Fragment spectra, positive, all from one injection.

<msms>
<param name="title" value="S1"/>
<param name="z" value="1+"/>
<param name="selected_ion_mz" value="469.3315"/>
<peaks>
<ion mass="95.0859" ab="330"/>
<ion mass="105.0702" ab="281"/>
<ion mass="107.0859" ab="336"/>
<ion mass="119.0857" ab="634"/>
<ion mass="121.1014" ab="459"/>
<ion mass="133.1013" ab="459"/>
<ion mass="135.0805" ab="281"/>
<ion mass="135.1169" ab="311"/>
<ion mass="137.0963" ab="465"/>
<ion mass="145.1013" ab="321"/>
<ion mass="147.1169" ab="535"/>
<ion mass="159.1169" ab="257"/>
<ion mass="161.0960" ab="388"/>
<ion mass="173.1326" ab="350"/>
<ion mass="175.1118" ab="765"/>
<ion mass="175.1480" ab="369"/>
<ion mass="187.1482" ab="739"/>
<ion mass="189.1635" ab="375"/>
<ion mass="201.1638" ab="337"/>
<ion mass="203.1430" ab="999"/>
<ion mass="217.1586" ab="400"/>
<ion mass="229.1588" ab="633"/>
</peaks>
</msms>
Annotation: C30H45O4+ fits the precursor and fragments; [M+H]+ of C30H44O4. Structure not assigned. RT 4.3 min.
Peak formulas, by exact mass: 95.0859 C7H11+ | 105.0702 C8H9+ | 107.0859 C8H11+ | 119.0857 C9H11+ | 121.1014 C9H13+ | 133.1013 C10H13+ | 135.0805 C9H11O+ | 135.1169 C10H15+ | 137.0963 C9H13O+ | 145.1013 C11H13+ | 147.1169 C11H15+ | 159.1169 C12H15+ | 161.0960 C11H13O+ | 173.1326 C13H17+ | 175.1118 C12H15O+ | 175.1480 C13H19+ | 187.1482 C14H19+ | 189.1635 C14H21+ | 201.1638 C15H21+ | 203.1430 C14H19O+ | 217.1586 C15H21O+ | 229.1588 C16H21O+

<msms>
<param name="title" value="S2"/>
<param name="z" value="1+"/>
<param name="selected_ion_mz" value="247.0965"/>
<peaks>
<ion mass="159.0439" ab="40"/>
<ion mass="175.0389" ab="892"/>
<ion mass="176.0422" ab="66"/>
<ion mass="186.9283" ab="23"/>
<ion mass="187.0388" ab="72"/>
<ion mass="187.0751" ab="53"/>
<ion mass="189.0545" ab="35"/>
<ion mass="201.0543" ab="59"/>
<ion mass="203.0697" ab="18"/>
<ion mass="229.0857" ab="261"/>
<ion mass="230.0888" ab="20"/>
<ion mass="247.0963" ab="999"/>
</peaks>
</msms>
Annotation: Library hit: columbianetin; C14H14O4; [M+H]+; CC(C)(O)C1Cc2c(ccc3ccc(=O)oc23)O1. Class: Coumarins and derivatives. RT 2.9 min.
Peak formulas, by exact mass: 159.0439 C10H7O2+ (C4H8O2 lost) | 175.0389 C10H7O3+ (C4H8O lost) | 189.0545 C11H9O3+ (*C1Cc2c(ccc3ccc(=O)oc23)O1) | 201.0543 C12H9O3+ (C2H6O lost) | 229.0857 C14H13O3+ (H2O lost) | 247.0963 C14H15O4+ precursor

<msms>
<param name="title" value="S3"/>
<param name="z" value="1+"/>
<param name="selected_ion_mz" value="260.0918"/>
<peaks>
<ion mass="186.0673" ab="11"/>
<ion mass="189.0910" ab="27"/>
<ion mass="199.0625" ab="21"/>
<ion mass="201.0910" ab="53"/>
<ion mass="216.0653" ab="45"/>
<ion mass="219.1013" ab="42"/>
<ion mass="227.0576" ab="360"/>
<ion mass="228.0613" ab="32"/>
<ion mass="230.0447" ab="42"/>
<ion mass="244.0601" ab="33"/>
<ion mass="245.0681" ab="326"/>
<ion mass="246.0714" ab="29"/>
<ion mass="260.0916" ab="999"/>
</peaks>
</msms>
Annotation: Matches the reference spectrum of Skimmianine. Formula C14H13NO4, ion [M+H]+, structure COc1ccc2c(OC)c3ccoc3nc2c1OC. A positional isomer or stereoisomer could give the same spectrum. (Organoheterocyclic compounds > Quinolines and derivatives). RT 3.3 min.
Peak formulas, by exact mass: 216.0653 C12H10NO3+ (C2H4O lost) | 227.0576 C13H9NO3+• | 230.0447 C12H8NO4+ (C2H6 lost) | 244.0601 C13H10NO4+ (CH4 lost) | 245.0681 C13H11NO4+• | 260.0916 C14H14NO4+ precursor

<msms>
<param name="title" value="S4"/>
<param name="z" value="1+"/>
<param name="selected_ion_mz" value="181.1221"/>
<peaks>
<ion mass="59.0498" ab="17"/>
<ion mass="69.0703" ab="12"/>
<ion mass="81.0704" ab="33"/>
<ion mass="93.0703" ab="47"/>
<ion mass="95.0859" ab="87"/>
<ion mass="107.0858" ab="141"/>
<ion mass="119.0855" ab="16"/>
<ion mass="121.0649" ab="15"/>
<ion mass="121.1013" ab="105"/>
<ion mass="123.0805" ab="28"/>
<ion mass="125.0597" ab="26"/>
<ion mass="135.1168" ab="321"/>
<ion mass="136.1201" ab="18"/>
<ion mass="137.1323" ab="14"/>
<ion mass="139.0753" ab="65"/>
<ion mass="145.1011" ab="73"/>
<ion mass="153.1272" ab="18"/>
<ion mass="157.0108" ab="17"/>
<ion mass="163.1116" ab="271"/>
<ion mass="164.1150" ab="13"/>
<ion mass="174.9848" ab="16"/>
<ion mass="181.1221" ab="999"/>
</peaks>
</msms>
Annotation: Dihydroactinidiolide, C11H16O2, [M+H]+, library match (level 2). SMILES C1=C2C(C)(C)CCCC2(C)OC1=O. Class: Benzofurans. RT 3.7 min.
Peak formulas, by exact mass: 59.0498 C3H7O+ | 69.0703 C5H9+ | 81.0704 C6H9+ | 93.0703 C7H9+ (C4H8O2 lost) | 95.0859 C7H11+ (C4H6O2 lost) | 107.0858 C8H11+ (C3H6O2 lost) | 119.0855 C9H11+ (C2H6O2 lost) | 121.0649 C8H9O+ (C3H8O lost) | 121.1013 C9H13+ (C2H4O2 lost) | 123.0805 C8H11O+ (C3H6O lost) | 125.0597 C7H9O2+ (C4H8 lost) | 135.1168 C10H15+ (CH2O2 lost) | 137.1323 C10H17+ (CO2 lost) | 139.0753 C8H11O2+ (C3H6 lost) | 145.1011 C11H13+ (2 H2O lost) | 153.1272 C10H17O+ (CO lost) | 163.1116 C11H15O+ (H2O lost) | 181.1221 C11H17O2+ precursor

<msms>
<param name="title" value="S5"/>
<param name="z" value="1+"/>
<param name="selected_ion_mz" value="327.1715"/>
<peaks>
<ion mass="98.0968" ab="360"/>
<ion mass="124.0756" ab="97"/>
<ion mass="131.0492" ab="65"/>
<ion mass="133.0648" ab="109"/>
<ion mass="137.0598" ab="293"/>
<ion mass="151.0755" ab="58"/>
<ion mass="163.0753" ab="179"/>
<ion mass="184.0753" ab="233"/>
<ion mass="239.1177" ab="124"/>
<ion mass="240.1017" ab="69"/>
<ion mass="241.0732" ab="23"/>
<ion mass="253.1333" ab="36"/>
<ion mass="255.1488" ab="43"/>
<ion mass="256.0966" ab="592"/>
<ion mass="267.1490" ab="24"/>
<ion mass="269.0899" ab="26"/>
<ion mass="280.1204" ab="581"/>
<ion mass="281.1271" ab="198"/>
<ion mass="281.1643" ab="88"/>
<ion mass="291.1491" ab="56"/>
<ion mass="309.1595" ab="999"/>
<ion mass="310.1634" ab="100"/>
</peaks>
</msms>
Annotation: Formula C19H22N2O3, ion [M+H]+. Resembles Leuconolam (C1CC(=O)Nc2ccccc2C2=CC(=O)N3CCCC1(CC)C23O) but not peak for peak; possibly an isomer. Belongs to Alkaloids and derivatives / Rhazinilam alkaloids. RT 3.1 min.
Peak formulas, by exact mass: 124.0756 C7H10NO+ | 184.0753 C12H10NO+ | 239.1177 C15H15N2O+ (C4H8O2 lost) | 240.1017 C15H14NO2+ (C4H9NO lost) | 253.1333 C16H17N2O+ (C3H6O2 lost) | 255.1488 C16H19N2O+ (C3H4O2 lost) | 267.1490 C17H19N2O+ (C2H4O2 lost) | 280.1204 C17H16N2O2+• | 291.1491 C19H19N2O+ (2 H2O lost) | 309.1595 C19H21N2O2+ (H2O lost)

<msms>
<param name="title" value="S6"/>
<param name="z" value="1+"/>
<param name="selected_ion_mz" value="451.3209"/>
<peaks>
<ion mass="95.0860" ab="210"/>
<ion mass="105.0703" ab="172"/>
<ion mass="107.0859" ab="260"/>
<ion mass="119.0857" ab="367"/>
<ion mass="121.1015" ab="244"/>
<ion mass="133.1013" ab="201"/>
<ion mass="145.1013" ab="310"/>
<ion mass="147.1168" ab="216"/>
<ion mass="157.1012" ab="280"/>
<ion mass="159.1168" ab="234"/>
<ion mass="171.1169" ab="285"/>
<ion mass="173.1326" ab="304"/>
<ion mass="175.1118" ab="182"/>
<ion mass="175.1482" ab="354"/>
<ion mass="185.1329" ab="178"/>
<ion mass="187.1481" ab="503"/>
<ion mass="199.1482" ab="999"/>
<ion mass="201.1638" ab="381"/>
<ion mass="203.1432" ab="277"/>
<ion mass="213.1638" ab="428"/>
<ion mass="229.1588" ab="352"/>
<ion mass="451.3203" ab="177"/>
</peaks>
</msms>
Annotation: [M+H]+ of C30H42O3. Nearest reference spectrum Dysolenticin B, CC(C)=CC1C=C(C2CCC3(C)C4=CCC5C(C)(C)C(=O)CCC5(C)C4CCC23C)C(=O)O1; the fit is partial, so an isomer is as likely. (Lipids and lipid-like molecules / Prenol lipids). RT 4.3 min.
Peak formulas, by exact mass: 107.0859 C8H11+ | 119.0857 C9H11+ | 121.1015 C9H13+ | 133.1013 C10H13+ | 145.1013 C11H13+ | 147.1168 C11H15+ | 157.1012 C12H13+ | 159.1168 C12H15+ | 171.1169 C13H15+ | 173.1326 C13H17+ | 175.1482 C13H19+ | 185.1329 C14H17+ | 187.1481 C14H19+ | 199.1482 C15H19+ | 201.1638 C15H21+ | 213.1638 C16H21+ | 229.1588 C16H21O+ | 451.3203 C30H43O3+ precursor

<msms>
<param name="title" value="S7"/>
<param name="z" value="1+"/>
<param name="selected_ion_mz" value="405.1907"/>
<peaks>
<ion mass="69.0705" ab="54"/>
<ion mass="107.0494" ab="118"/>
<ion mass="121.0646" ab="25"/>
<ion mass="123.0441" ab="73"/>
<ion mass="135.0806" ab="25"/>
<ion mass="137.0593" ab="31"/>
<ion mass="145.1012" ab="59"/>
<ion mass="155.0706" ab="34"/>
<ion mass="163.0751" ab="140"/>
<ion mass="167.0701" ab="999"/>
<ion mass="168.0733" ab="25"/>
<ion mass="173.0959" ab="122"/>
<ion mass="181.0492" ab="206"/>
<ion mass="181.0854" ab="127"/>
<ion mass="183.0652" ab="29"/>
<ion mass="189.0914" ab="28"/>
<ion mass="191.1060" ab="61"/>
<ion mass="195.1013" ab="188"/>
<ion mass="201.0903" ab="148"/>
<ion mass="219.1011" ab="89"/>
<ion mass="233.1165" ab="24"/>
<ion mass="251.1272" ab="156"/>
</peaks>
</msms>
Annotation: Level 2: Fragransin B2 | C22H28O7 | [M+H]+ | COc1cc(C2OC(c3cc(OC)c(O)c(OC)c3)C(C)C2C)cc(OC)c1O. (Furanoid lignans). RT 4.0 min.
Peak formulas, by exact mass: 69.0705 C5H9+ | 107.0494 C7H7O+ | 121.0646 C8H9O+ | 123.0441 C7H7O2+ | 135.0806 C9H11O+ | 137.0593 C8H9O2+ | 145.1012 C11H13+ | 155.0706 C8H11O3+ (*c1cc(OC)c(O)c(OC)c1) | 163.0751 C10H11O2+ | 167.0701 C9H11O3+ | 173.0959 C12H13O+ | 181.0492 C9H9O4+ | 181.0854 C10H13O3+ | 183.0652 C9H11O4+ | 189.0914 C12H13O2+ | 195.1013 C11H15O3+ | 219.1011 C13H15O3+

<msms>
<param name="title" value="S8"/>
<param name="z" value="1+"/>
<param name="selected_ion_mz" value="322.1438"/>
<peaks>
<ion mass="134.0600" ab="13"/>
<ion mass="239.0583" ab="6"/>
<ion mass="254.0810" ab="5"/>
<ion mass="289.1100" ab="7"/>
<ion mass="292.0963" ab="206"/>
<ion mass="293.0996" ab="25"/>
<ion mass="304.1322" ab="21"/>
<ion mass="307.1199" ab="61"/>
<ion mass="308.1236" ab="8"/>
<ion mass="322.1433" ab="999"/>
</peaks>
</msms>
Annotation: Acronine, C20H19NO3, [M+H]+, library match (level 2). SMILES COc1cc2c(c3c1c(=O)c1ccccc1n3C)C=CC(C)(C)O2 No standard was run, so an isomer is possible. (Quinolines and derivatives). RT 4.5 min.
Peak formulas, by exact mass: 134.0600 C8H8NO+ | 254.0810 C15H12NO3+ (C5H8 lost) | 292.0963 C18H14NO3+ (C2H6 lost) | 307.1199 C19H17NO3+• | 322.1433 C20H20NO3+ precursor

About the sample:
Species: Euphorbiaceae
Mass spectrometer: Q-Exactive Plus
Preparation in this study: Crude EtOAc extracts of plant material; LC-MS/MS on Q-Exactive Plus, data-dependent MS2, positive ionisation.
Sample metadata: material: plant crude extract; extract: ethyl acetate; setting: New Caledonia; method: Q-Exactive Plus, ddMS2, positive mode
Project: New Caledonian Euphorbiaceae part2
